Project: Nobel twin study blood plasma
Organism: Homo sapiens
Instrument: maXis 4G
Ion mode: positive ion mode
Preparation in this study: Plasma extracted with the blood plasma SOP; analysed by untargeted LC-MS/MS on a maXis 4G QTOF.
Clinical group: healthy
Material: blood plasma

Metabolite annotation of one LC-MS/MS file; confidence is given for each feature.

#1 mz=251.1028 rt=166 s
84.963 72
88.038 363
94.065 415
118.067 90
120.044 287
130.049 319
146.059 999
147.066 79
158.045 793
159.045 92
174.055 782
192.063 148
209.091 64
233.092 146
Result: Assigned ions: 174.055 C10H8NO2+, 158.045 C6H8NO4+, 146.059 C9H8NO+. C12H15N2O4+; most likely C12H14N2O4 as [M+H]+. No structure assigned. Class: Organooxygen compounds. Confidence 0.95.
Possible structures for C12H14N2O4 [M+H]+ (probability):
  2-acetamido-4-(2-aminophenyl)-4-oxobutanoic acid, CC(=O)NC(CC(=O)c1ccccc1N)C(=O)O, p=30%
  other, p=70%

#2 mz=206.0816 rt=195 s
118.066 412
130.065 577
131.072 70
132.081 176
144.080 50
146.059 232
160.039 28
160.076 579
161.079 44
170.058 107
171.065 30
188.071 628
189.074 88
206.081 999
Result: Fragment formulas: 188.071 C11H10NO2+, 160.076 C10H10NO+, 130.065 C9H8N+, 118.066 C8H8N+. Composition C11H12NO3+; not identified further. Class: Indoles and derivatives. Confidence 1.00.

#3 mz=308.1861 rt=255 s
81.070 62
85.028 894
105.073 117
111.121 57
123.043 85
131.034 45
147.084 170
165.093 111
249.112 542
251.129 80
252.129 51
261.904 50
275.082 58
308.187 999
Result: Peaks explained: 249.112 C14H17O4+, 85.028 C4H5O2+. Composition C17H26NO4+; not identified further. Confidence 0.99.

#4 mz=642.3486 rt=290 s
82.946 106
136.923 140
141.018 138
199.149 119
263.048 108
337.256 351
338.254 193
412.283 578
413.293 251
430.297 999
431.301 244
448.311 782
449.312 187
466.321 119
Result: Fragment formulas: 430.297 C26H40NO4+, 338.254 C16H36NO6+. C32H52NO12+; most likely C32H51NO12 as [M+H]+. No structure assigned. Class: Steroids and steroid derivatives. Confidence 0.92.
Possible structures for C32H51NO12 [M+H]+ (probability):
  CC(CCC(=O)NCC(=O)O)C1CCC2C3C(O)CC4CC(OC5OC(C(=O)O)C(O)C(O)C5O)CCC4(C)C3CC(O)C12C, p=39%
  CC(CCC(=O)NCC(=O)O)C1CCC2C3CCC4CC(OC5OC(C(=O)O)C(O)C(O)C5O)CC(O)C4(C)C3CC(O)C12C, p=10%
  other, p=51%

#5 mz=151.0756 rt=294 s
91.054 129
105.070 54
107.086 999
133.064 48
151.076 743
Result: Composition C9H11O2+; not identified further. Class: Benzene and substituted derivatives. Possibly formed in the source. Confidence 1.00.

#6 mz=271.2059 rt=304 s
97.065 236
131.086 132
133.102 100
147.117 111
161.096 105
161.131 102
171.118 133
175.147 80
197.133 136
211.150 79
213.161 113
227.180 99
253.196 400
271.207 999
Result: Peaks explained: 253.196 C19H25+, 197.133 C15H17+, 97.065 C6H9O+. Composition C19H27O+; not identified further. Class: Steroids and steroid derivatives. Confidence 1.00.
Possible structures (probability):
  Dehydroepiandrosterone, CC12CCC3C(CC=C4CC(O)CCC43C)C1CCC2=O as [M+H-H2O]+, p=30%
  CC12CCCC=C1CCC1C2=CCC2(C)C(=O)CCC12 as [M+H]+, p=7%
  CC12CCC3C(C(O)C=C4CCCCC43C)C1CCC2=O as [M+H-H2O]+, p=5%
  CC12CCC3C(CC=C4CCCC(O)C43C)C1CCC2=O as [M+H-H2O]+, p=4%
  CC12CCC3C(CC=C4CCC(O)CC43C)C1CCC2=O as [M+H-H2O]+, p=3%
  other, p=51%

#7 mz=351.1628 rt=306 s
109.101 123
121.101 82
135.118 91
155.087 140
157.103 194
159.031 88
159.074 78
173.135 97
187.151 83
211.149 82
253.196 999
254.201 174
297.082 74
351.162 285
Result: Peaks explained: 253.196 C19H25+, 109.101 C8H13+. Composition C19H27O4S+; not identified further. Confidence 0.97.

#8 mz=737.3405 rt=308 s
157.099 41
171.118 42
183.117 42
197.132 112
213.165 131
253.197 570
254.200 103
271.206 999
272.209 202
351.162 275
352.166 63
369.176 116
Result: Fragment formulas: 351.162 C19H27O4S+, 271.206 C19H27O+. Composition C38H57O10S2+; not identified further. Class: Steroids and steroid derivatives. Confidence 0.96.
Possible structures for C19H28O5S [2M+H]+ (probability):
  dehydroepiandrosterone sulfate, CC12CCC3C(CC=C4CC(OS(=O)(=O)O)CCC43C)C1CCC2=O, p=30%
  CC1CC2C(CC=C3CC(OS(=O)(=O)O)CCC32C)C2CCC(=O)C12, p=10%
  other, p=60%

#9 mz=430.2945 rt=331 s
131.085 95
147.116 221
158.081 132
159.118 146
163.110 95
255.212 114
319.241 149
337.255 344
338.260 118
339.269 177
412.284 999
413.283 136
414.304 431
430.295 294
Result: Main product ions: 412.284 C26H38NO3+, 339.269 C24H35O+, 319.241 C24H31+, 159.118 C12H15+. Composition C26H40NO4+; not identified further. Confidence 0.91.

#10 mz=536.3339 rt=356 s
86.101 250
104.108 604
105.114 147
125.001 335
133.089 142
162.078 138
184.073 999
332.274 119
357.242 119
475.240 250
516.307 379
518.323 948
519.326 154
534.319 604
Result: Fragments: 518.323 C26H49NO7P+, 357.242 C23H33O3+, 184.073 C5H15NO4P+, 125.001 C2H6O4P+, 104.108 C5H14NO+. Composition C26H51NO8P+; not identified further. Class: Glycerophospholipids. Confidence 0.96.

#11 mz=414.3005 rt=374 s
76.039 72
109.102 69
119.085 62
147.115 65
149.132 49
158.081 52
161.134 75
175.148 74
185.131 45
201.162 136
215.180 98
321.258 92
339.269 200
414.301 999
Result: Assigned ions: 339.269 C24H35O+, 321.258 C24H33+, 215.180 C16H23+. [M+H-2H2O]+ of C26H43NO5: Glycoursodeoxycholic acid, CC(CCC(=O)NCC(=O)O)C1CCC2C3C(O)CC4CC(O)CCC4(C)C3CCC12C, or an isomer much like it. Class: Steroids and steroid derivatives. Confidence 0.96.
Possible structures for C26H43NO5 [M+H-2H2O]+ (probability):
  Glycoursodeoxycholic acid, CC(CCC(=O)NCC(=O)O)C1CCC2C3C(O)CC4CC(O)CCC4(C)C3CCC12C, p=39%
  glycodeoxycholic acid, CC(CCC(=O)NCC(=O)O)C1CCC2C3CCC4CC(O)CCC4(C)C3CC(O)C12C, p=3%
  Glycohyodeoxycholic acid, CC(CCC(=O)NCC(=O)O)C1CCC2C3CC(O)C4CC(O)CCC4(C)C3CCC12C, p=3%
  other, p=55%

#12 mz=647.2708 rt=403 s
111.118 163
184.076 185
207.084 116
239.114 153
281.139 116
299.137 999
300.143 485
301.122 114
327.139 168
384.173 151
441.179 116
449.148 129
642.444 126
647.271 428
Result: No annotation.

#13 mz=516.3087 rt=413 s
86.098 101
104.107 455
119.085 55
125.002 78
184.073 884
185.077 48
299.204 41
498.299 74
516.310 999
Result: Fragment formulas: 498.299 C26H45NO6P+, 184.073 C5H15NO4P+, 104.107 C5H14NO+. Lipid: LPC 18:4 (C26H46NO7P, [M+H]+).

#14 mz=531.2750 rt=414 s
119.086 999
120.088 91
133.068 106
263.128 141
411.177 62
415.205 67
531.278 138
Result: Unknown.

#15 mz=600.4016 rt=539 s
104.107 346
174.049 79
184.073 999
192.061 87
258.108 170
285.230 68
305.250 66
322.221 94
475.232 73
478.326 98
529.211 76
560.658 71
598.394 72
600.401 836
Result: Fragments: 184.073 C5H15NO4P+, 104.107 C5H14NO+. lysophosphatidylcholine; LPC 24:4; C32H58NO7P; [M+H]+.

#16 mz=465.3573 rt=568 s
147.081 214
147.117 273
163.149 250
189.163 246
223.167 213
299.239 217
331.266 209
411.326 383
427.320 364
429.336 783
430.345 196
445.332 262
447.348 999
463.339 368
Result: Peaks explained: 447.348 C28H47O4+, 429.336 C28H45O3+, 411.326 C28H43O2+, 147.117 C11H15+. Composition C28H49O5+; not identified further. Confidence 0.98.

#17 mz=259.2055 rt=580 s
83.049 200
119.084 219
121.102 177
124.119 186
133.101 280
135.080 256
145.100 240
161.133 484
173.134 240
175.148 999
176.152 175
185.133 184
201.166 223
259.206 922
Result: Peaks explained: 175.148 C13H19+, 161.133 C12H17+, 135.080 C9H11O+, 133.101 C10H13+. Composition C18H27O+; not identified further. Class: Prenol lipids. Confidence 1.00.

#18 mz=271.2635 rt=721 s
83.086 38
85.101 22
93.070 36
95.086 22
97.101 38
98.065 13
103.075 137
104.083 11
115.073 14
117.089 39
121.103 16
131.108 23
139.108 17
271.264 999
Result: Peaks explained: 103.075 C5H11O2+, 97.101 C7H13+, 93.070 C7H9+, 83.086 C6H11+. C17H35O2+; most likely C17H34O2 as [M+H]+. No structure assigned. Class: Fatty Acyls. Confidence 0.93.
Possible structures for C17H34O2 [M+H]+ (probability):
  Methyl hexadecanoate, CCCCCCCCCCCCCCCC(=O)OC, p=18%
  other, p=82%

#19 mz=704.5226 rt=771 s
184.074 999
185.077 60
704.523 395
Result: C38H75NO8P+; most likely C38H74NO8P as [M+H]+. No structure assigned. Class: Glycerophospholipids. Confidence 0.97.

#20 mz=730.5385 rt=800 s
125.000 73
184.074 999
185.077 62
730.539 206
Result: Peaks explained: 184.074 C5H15NO4P+, 125.000 C2H6O4P+. Composition C40H77NO8P+; not identified further. Class: Glycerophospholipids. Confidence 1.00.

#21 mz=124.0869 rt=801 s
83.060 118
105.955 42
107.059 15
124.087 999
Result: Composition C6H10N3+; not identified further. Class: Diazines. Confidence 0.99.
